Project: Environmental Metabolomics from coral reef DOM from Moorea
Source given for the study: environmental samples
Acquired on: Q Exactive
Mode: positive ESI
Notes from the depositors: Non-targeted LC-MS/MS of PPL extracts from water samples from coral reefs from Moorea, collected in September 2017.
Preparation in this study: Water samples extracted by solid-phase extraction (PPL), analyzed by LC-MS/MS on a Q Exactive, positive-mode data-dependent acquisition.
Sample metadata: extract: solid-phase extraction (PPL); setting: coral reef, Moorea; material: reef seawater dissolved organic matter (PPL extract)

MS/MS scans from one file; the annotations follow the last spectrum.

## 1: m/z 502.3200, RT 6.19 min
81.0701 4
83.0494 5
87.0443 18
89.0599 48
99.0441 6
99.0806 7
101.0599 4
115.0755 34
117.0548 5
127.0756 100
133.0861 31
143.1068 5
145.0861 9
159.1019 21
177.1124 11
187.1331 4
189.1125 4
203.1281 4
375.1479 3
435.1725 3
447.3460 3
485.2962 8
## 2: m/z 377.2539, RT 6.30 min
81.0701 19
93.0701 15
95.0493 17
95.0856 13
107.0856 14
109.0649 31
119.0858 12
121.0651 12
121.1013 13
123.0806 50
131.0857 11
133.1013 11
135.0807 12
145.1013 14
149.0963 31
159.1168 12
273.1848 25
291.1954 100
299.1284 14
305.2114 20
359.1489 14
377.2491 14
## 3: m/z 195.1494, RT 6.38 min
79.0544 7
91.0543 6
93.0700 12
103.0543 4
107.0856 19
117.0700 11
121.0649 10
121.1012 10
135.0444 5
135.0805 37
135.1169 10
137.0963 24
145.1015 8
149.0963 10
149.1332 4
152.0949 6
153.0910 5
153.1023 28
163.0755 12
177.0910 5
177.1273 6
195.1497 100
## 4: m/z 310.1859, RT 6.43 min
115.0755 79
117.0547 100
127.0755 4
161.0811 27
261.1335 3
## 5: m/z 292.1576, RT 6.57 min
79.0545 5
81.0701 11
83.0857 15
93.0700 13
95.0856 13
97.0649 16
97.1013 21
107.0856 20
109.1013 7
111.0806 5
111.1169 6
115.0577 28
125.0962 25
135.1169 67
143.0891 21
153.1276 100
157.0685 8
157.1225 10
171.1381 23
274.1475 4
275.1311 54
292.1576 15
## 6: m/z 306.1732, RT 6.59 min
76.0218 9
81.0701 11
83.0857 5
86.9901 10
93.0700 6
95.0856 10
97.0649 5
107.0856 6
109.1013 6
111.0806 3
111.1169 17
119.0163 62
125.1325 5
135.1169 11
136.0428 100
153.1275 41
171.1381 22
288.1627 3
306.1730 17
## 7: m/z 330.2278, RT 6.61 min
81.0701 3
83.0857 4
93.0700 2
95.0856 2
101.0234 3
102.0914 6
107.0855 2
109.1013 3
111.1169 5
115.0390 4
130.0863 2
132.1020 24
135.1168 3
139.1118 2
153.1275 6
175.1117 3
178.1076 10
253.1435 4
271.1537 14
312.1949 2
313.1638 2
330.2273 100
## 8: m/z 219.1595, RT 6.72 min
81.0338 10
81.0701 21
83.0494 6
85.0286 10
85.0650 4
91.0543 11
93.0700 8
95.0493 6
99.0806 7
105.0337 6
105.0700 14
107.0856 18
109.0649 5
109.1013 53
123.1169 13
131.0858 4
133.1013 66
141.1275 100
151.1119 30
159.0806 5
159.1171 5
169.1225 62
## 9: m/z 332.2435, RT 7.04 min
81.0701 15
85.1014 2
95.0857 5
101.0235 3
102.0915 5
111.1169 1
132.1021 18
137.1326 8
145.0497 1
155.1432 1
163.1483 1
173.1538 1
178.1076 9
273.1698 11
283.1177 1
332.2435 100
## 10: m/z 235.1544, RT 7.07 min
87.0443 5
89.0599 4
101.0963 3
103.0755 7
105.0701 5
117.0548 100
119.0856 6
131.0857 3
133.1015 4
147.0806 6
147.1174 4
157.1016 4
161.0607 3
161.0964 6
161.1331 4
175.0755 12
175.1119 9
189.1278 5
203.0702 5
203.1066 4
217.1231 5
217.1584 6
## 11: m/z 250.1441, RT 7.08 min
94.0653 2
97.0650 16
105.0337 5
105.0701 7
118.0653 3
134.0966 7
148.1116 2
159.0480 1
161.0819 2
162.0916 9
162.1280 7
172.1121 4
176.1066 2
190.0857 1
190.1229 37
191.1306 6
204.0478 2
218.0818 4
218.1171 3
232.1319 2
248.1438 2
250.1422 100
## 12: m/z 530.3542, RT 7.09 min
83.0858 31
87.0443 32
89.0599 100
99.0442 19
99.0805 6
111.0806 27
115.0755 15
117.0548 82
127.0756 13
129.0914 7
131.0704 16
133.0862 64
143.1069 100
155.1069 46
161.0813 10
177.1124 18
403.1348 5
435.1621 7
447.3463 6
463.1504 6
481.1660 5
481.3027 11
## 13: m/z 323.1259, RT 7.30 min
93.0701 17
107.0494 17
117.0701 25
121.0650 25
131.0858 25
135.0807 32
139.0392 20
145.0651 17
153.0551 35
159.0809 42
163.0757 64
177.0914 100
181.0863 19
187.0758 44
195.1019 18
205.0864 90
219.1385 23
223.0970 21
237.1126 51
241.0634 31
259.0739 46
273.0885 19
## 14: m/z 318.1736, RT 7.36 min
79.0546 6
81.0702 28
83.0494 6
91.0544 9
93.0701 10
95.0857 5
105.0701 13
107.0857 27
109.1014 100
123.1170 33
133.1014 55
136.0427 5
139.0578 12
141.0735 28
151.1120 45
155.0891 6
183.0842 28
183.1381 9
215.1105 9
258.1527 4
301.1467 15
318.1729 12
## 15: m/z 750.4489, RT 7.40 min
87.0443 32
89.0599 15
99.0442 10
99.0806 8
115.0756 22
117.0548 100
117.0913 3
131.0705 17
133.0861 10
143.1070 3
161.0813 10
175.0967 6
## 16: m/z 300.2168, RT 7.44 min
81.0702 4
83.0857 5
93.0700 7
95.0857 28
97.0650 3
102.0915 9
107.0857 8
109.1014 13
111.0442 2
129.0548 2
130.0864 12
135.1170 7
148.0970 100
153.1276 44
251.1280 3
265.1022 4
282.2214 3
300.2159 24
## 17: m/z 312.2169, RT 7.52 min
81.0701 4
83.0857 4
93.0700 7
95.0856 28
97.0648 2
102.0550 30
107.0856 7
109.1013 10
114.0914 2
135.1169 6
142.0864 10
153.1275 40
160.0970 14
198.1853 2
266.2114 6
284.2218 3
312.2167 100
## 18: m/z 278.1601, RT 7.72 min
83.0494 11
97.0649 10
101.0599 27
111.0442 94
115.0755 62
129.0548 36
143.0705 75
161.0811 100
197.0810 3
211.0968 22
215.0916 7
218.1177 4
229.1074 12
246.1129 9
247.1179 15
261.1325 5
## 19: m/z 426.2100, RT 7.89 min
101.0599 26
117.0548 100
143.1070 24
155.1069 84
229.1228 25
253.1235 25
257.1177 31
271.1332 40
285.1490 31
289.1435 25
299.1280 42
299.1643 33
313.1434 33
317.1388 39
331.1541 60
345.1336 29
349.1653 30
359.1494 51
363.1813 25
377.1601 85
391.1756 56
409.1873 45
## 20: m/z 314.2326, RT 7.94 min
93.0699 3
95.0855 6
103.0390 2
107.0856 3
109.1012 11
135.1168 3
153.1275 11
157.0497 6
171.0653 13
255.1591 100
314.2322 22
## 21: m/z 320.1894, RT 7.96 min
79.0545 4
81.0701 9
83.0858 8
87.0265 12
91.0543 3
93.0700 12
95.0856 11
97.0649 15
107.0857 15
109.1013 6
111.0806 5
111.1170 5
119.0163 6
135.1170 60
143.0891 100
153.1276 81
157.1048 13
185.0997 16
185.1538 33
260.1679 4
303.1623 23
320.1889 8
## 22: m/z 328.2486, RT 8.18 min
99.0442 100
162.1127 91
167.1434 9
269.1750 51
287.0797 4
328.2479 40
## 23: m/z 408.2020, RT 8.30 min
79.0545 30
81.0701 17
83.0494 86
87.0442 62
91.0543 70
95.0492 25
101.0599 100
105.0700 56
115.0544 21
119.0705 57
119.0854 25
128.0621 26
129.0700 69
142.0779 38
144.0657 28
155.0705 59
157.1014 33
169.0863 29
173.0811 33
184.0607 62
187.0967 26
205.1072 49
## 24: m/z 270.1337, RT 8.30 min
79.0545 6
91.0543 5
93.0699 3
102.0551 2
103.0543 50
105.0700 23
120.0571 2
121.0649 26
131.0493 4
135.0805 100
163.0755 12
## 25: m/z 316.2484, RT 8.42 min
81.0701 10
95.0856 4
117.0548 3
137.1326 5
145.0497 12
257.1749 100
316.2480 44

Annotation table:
1 (502.3200): The ion is best explained as C26H48NO6S+.
Peaks: m/z 81.0701 C6H9+ | m/z 83.0494 C5H7O+ | m/z 87.0443 C4H7O2+ | m/z 99.0441 C5H7O2+ | m/z 99.0806 C6H11O+ | m/z 115.0755 C6H11O2+ | m/z 117.0548 C5H9O3+ | m/z 127.0756 C7H11O2+ | m/z 143.1068 C8H15O2+ | m/z 145.0861 C7H13O3+ | m/z 159.1019 C8H15O3+ | m/z 189.1125 C9H17O4+
2 (377.2539): C19H37O7+; most likely C19H36O7 as [M+H]+. No structure assigned. Class: Fatty Acyls.
Peaks: m/z 81.0701 C6H9+ | m/z 93.0701 C7H9+ | m/z 95.0493 C6H7O+ | m/z 95.0856 C7H11+ | m/z 107.0856 C8H11+ | m/z 109.0649 C7H9O+ | m/z 119.0858 C9H11+ | m/z 121.0651 C8H9O+ | m/z 121.1013 C9H13+ | m/z 123.0806 C8H11O+ | m/z 131.0857 C10H11+ | m/z 133.1013 C10H13+ | m/z 135.0807 C9H11O+ | m/z 145.1013 C11H13+ | m/z 149.0963 C10H13O+ | m/z 159.1168 C12H15+ | m/z 273.1848 C18H25O2+ | m/z 291.1954 C18H27O3+ | m/z 305.2114 C19H29O3+
3 (195.1494): Ion formula C11H19N2O+; adduct and structure open.
Peaks: m/z 79.0544 C6H7+ | m/z 91.0543 C7H7+ | m/z 93.0700 C7H9+ | m/z 103.0543 C8H7+ | m/z 107.0856 C8H11+ | m/z 117.0700 C9H9+ | m/z 121.0649 C8H9O+ | m/z 121.1012 C9H13+ | m/z 135.0805 C9H11O+ | m/z 135.1169 C10H15+ | m/z 137.0963 C9H13O+ | m/z 149.0963 C10H13O+ | m/z 152.0949 C8H12N2O+• | m/z 153.1023 C8H13N2O+ | m/z 195.1497 C11H19N2O+ precursor
4 (310.1859): Best ion formula, uncertain: C13H28NO7+.
Peaks: m/z 115.0755 C6H11O2+ | m/z 117.0547 C5H9O3+ | m/z 127.0755 C7H11O2+ | m/z 161.0811 C7H13O4+
5 (292.1576): Ion formula C13H26NO4S+; adduct and structure open. Class: Carboxylic acids and derivatives. Confidence 0.99.
Peaks: m/z 79.0545 C6H7+ | m/z 81.0701 C6H9+ | m/z 83.0857 C6H11+ | m/z 93.0700 C7H9+ | m/z 95.0856 C7H11+ | m/z 97.0649 C6H9O+ | m/z 97.1013 C7H13+ | m/z 107.0856 C8H11+ | m/z 109.1013 C8H13+ | m/z 111.0806 C7H11O+ | m/z 111.1169 C8H15+ | m/z 115.0577 C6H11S+ | m/z 125.0962 C8H13O+ | m/z 135.1169 C10H15+ | m/z 143.0891 C8H15S+ | m/z 153.1276 C10H17O+ | m/z 157.0685 C8H13OS+ | m/z 157.1225 C9H17O2+ | m/z 171.1381 C10H19O2+ | m/z 274.1475 C13H24NO3S+ | m/z 275.1311 C13H23O4S+ | m/z 292.1576 C13H26NO4S+ precursor
6 (306.1732): Level 3: related to the [M+H]+ ion of 3-hydroxydecanoyl cysteine, CCCCCCCC(O)CC(=O)NC(CS)C(=O)O, with +CH2 (+14.0157 Da). So [M+H]+ of C14H27NO4S. The link is tentative.
Peaks: m/z 76.0218 C2H6NS+ | m/z 81.0701 C6H9+ | m/z 83.0857 C6H11+ | m/z 86.9901 C3H3OS+ | m/z 93.0700 C7H9+ | m/z 95.0856 C7H11+ | m/z 97.0649 C6H9O+ | m/z 107.0856 C8H11+ | m/z 109.1013 C8H13+ | m/z 111.0806 C7H11O+ | m/z 111.1169 C8H15+ | m/z 119.0163 C4H7O2S+ | m/z 125.1325 C9H17+ | m/z 135.1169 C10H15+ | m/z 136.0428 C4H10NO2S+ | m/z 153.1275 C10H17O+ | m/z 288.1627 C14H26NO3S+ | m/z 306.1730 C14H28NO4S+ precursor
7 (330.2278): Ion formula C17H32NO5+; adduct and structure open. Confidence 1.00.
Peaks: m/z 81.0701 C6H9+ | m/z 83.0857 C6H11+ | m/z 93.0700 C7H9+ | m/z 95.0856 C7H11+ | m/z 101.0234 C4H5O3+ | m/z 102.0914 C5H12NO+ | m/z 107.0855 C8H11+ | m/z 109.1013 C8H13+ | m/z 111.1169 C8H15+ | m/z 115.0390 C5H7O3+ | m/z 130.0863 C6H12NO2+ | m/z 132.1020 C6H14NO2+ | m/z 135.1168 C10H15+ | m/z 139.1118 C9H15O+ | m/z 153.1275 C10H17O+ | m/z 175.1117 C12H15O+ | m/z 178.1076 C7H16NO4+ | m/z 253.1435 C14H21O4+ | m/z 271.1537 C14H23O5+ | m/z 330.2273 C17H32NO5+ precursor
8 (219.1595): C11H23O4+; most likely C11H22O4 as [M+H]+. No structure assigned. Confidence 0.99.
Peaks: m/z 81.0338 C5H5O+ | m/z 81.0701 C6H9+ | m/z 83.0494 C5H7O+ | m/z 85.0286 C4H5O2+ | m/z 91.0543 C7H7+ | m/z 93.0700 C7H9+ | m/z 95.0493 C6H7O+ | m/z 99.0806 C6H11O+ | m/z 105.0700 C8H9+ | m/z 107.0856 C8H11+ | m/z 109.0649 C7H9O+ | m/z 109.1013 C8H13+ | m/z 123.1169 C9H15+ | m/z 131.0858 C10H11+ | m/z 133.1013 C10H13+ | m/z 141.1275 C9H17O+ | m/z 151.1119 C10H15O+ | m/z 169.1225 C10H17O2+
9 (332.2435): Ion formula C17H34NO5+; adduct and structure open. Confidence 0.98.
Peaks: m/z 81.0701 C6H9+ | m/z 85.1014 C6H13+ | m/z 95.0857 C7H11+ | m/z 101.0235 C4H5O3+ | m/z 102.0915 C5H12NO+ | m/z 132.1021 C6H14NO2+ | m/z 137.1326 C10H17+ | m/z 145.0497 C6H9O4+ | m/z 155.1432 C10H19O+ | m/z 163.1483 C12H19+ | m/z 178.1076 C7H16NO4+ | m/z 273.1698 C14H25O5+ | m/z 332.2435 C17H34NO5+ precursor
10 (235.1544): C11H23O5+; most likely C11H22O5 as [M+H]+. No structure assigned. Confidence 0.97.
Peaks: m/z 87.0443 C4H7O2+ | m/z 89.0599 C4H9O2+ | m/z 103.0755 C5H11O2+ | m/z 105.0701 C8H9+ | m/z 117.0548 C5H9O3+ | m/z 119.0856 C9H11+ | m/z 133.1015 C10H13+ | m/z 147.0806 C10H11O+
11 (250.1441): Unknown.
12 (530.3542): C24H52NO11+; most likely C24H48O11 as [M+NH4]+. No structure assigned.
Peaks: m/z 83.0858 C6H11+ | m/z 87.0443 C4H7O2+ | m/z 89.0599 C4H9O2+ | m/z 99.0442 C5H7O2+ | m/z 99.0805 C6H11O+ | m/z 111.0806 C7H11O+ | m/z 115.0755 C6H11O2+ | m/z 117.0548 C5H9O3+ | m/z 127.0756 C7H11O2+ | m/z 129.0914 C7H13O2+ | m/z 131.0704 C6H11O3+ | m/z 133.0862 C6H13O3+ | m/z 143.1069 C8H15O2+ | m/z 155.1069 C9H15O2+ | m/z 161.0813 C7H13O4+ | m/z 177.1124 C8H17O4+ | m/z 481.3027 C23H45O10+
13 (323.1259): Ion formula C18H20NaO4+; adduct and structure open. Another ion of the same compound would help confirm this.
Peaks: m/z 93.0701 C7H9+ | m/z 107.0494 C7H7O+ | m/z 117.0701 C9H9+ | m/z 121.0650 C8H9O+ | m/z 131.0858 C10H11+ | m/z 135.0807 C9H11O+ | m/z 139.0392 C7H7O3+ | m/z 145.0651 C10H9O+ | m/z 153.0551 C8H9O3+ | m/z 159.0809 C11H11O+ | m/z 163.0757 C10H11O2+ | m/z 177.0914 C11H13O2+ | m/z 181.0863 C10H13O3+ | m/z 187.0758 C12H11O2+ | m/z 195.1019 C11H15O3+ | m/z 205.0864 C12H13O3+ | m/z 219.1385 C14H19O2+ | m/z 223.0970 C12H15O4+ | m/z 237.1126 C13H17O4+
14 (318.1736): Ion formula C15H28NO4S+; adduct and structure open. Class: Carboxylic acids and derivatives. Confidence 0.97.
Peaks: m/z 79.0546 C6H7+ | m/z 81.0702 C6H9+ | m/z 83.0494 C5H7O+ | m/z 91.0544 C7H7+ | m/z 93.0701 C7H9+ | m/z 95.0857 C7H11+ | m/z 105.0701 C8H9+ | m/z 107.0857 C8H11+ | m/z 109.1014 C8H13+ | m/z 123.1170 C9H15+ | m/z 133.1014 C10H13+ | m/z 136.0427 C4H10NO2S+ | m/z 139.0578 C8H11S+ | m/z 141.0735 C8H13S+ | m/z 151.1120 C10H15O+ | m/z 155.0891 C9H15S+ | m/z 183.0842 C10H15OS+ | m/z 183.1381 C11H19O2+ | m/z 215.1105 C11H19O2S+ | m/z 258.1527 C13H24NO2S+ | m/z 301.1467 C15H25O4S+ | m/z 318.1729 C15H28NO4S+ precursor
15 (750.4489): C33H68NO17+; most likely C33H64O17 as [M+NH4]+. No structure assigned. Class: Carboxylic acids and derivatives. Confidence 0.99.
Chance of each structure for C33H64O17 [M+NH4]+: 0.04 COC(=O)COCCOCCOCCOCCOCCOCCOCCOCCOCCOCCOCCOCCOCC(=O)OC(C)(C)C | 0.04 CC(C)(C)OC(=O)COCCOCCOCCOCCOCCOCCOCCOCCOCCOCCOCCOCCOCCC(=O)O | 0.04 CCOC(=O)CCOCCOCCOCCOCCOCCOCCOCCOCCOCCOCCOCCOCCOCCC(=O)OC | 0.88 something else
Peaks: m/z 87.0443 C4H7O2+ | m/z 89.0599 C4H9O2+ | m/z 99.0442 C5H7O2+ | m/z 99.0806 C6H11O+ | m/z 115.0756 C6H11O2+ | m/z 117.0548 C5H9O3+ | m/z 131.0705 C6H11O3+ | m/z 133.0861 C6H13O3+ | m/z 161.0813 C7H13O4+ | m/z 175.0967 C8H15O4+
16 (300.2168): Formula only (level 4): C16H29NO4, [M+H]+.
Peaks: m/z 81.0702 C6H9+ | m/z 83.0857 C6H11+ | m/z 93.0700 C7H9+ | m/z 95.0857 C7H11+ | m/z 102.0915 C5H12NO+ | m/z 107.0857 C8H11+ | m/z 109.1014 C8H13+ | m/z 130.0864 C6H12NO2+ | m/z 135.1170 C10H15+ | m/z 148.0970 C6H14NO3+ | m/z 153.1276 C10H17O+ | m/z 300.2159 C16H30NO4+ precursor
17 (312.2169): Ion formula C17H30NO4+; adduct and structure open. Confidence 0.98.
Peaks: m/z 81.0701 C6H9+ | m/z 83.0857 C6H11+ | m/z 93.0700 C7H9+ | m/z 95.0856 C7H11+ | m/z 97.0648 C6H9O+ | m/z 102.0550 C4H8NO2+ | m/z 107.0856 C8H11+ | m/z 109.1013 C8H13+ | m/z 135.1169 C10H15+ | m/z 142.0864 C7H12NO2+ | m/z 153.1275 C10H17O+ | m/z 160.0970 C7H14NO3+ | m/z 198.1853 C12H24NO+ | m/z 266.2114 C16H28NO2+ | m/z 284.2218 C16H30NO3+ | m/z 312.2167 C17H30NO4+ precursor
18 (278.1601): Ion formula C12H24NO6+; adduct and structure open. Confidence 1.00.
Peaks: m/z 83.0494 C5H7O+ | m/z 97.0649 C6H9O+ | m/z 101.0599 C5H9O2+ | m/z 111.0442 C6H7O2+ | m/z 115.0755 C6H11O2+ | m/z 129.0548 C6H9O3+ | m/z 143.0705 C7H11O3+ | m/z 161.0811 C7H13O4+ | m/z 211.0968 C11H15O4+ | m/z 215.0916 C10H15O5+ | m/z 229.1074 C11H17O5+ | m/z 247.1179 C11H19O6+
19 (426.2100): Ion formula C19H33NNaO8+; adduct and structure open. Another ion of the same compound would help confirm this.
Peaks: m/z 101.0599 C5H9O2+ | m/z 117.0548 C5H9O3+ | m/z 143.1070 C8H15O2+ | m/z 155.1069 C9H15O2+ | m/z 229.1228 C15H17O2+ | m/z 253.1235 C17H17O2+ | m/z 257.1177 C16H17O3+ | m/z 271.1332 C17H19O3+ | m/z 285.1490 C18H21O3+ | m/z 289.1435 C17H21O4+ | m/z 299.1280 C18H19O4+ | m/z 317.1388 C18H21O5+ | m/z 331.1541 C19H23O5+ | m/z 349.1653 C19H25O6+
20 (314.2326): Ion formula C17H32NO4+; adduct and structure open. Class: Fatty Acyls. Confidence 1.00.
Peaks: m/z 95.0855 C7H11+ | m/z 109.1012 C8H13+ | m/z 153.1275 C10H17O+ | m/z 157.0497 C7H9O4+ | m/z 171.0653 C8H11O4+ | m/z 255.1591 C14H23O4+ | m/z 314.2322 C17H32NO4+ precursor
21 (320.1894): Ion formula C15H30NO4S+; adduct and structure open.
Peaks: m/z 79.0545 C6H7+ | m/z 81.0701 C6H9+ | m/z 83.0858 C6H11+ | m/z 87.0265 C4H7S+ | m/z 93.0700 C7H9+ | m/z 95.0856 C7H11+ | m/z 97.0649 C6H9O+ | m/z 107.0857 C8H11+ | m/z 109.1013 C8H13+ | m/z 111.0806 C7H11O+ | m/z 111.1170 C8H15+ | m/z 119.0163 C4H7O2S+ | m/z 135.1170 C10H15+ | m/z 143.0891 C8H15S+ | m/z 153.1276 C10H17O+ | m/z 157.1048 C9H17S+ | m/z 185.0997 C10H17OS+ | m/z 185.1538 C11H21O2+ | m/z 303.1623 C15H27O4S+ | m/z 320.1889 C15H30NO4S+ precursor
22 (328.2486): Ion formula C18H34NO4+; adduct and structure open. Confidence 0.99.
Peaks: m/z 99.0442 C5H7O2+ | m/z 162.1127 C7H16NO3+ | m/z 167.1434 C11H19O+ | m/z 269.1750 C15H25O4+ | m/z 328.2479 C18H34NO4+ precursor
23 (408.2020): Ion formula C21H30NO7+; adduct and structure open.
Peaks: m/z 79.0545 C6H7+ | m/z 81.0701 C6H9+ | m/z 83.0494 C5H7O+ | m/z 87.0442 C4H7O2+ | m/z 91.0543 C7H7+ | m/z 95.0492 C6H7O+ | m/z 101.0599 C5H9O2+ | m/z 105.0700 C8H9+ | m/z 115.0544 C9H7+ | m/z 119.0705 C5H11O3+ | m/z 119.0854 C9H11+ | m/z 128.0621 C10H8+• | m/z 129.0700 C10H9+ | m/z 142.0779 C11H10+• | m/z 155.0705 C8H11O3+ | m/z 157.1014 C12H13+ | m/z 169.0863 C9H13O3+ | m/z 173.0811 C8H13O4+ | m/z 184.0607 C8H10NO4+ | m/z 187.0967 C9H15O4+ | m/z 205.1072 C9H17O5+
24 (270.1337): Ion formula C13H20NO5+; adduct and structure open. Confidence 1.00.
Peaks: m/z 79.0545 C6H7+ | m/z 91.0543 C7H7+ | m/z 103.0543 C8H7+ | m/z 105.0700 C8H9+ | m/z 121.0649 C8H9O+ | m/z 135.0805 C9H11O+ | m/z 163.0755 C10H11O2+
25 (316.2484): Ion formula C17H34NO4+; adduct and structure open. Class: Fatty Acyls. Confidence 1.00.
Peaks: m/z 81.0701 C6H9+ | m/z 95.0856 C7H11+ | m/z 137.1326 C10H17+ | m/z 145.0497 C6H9O4+ | m/z 257.1749 C14H25O4+ | m/z 316.2480 C17H34NO4+ precursor
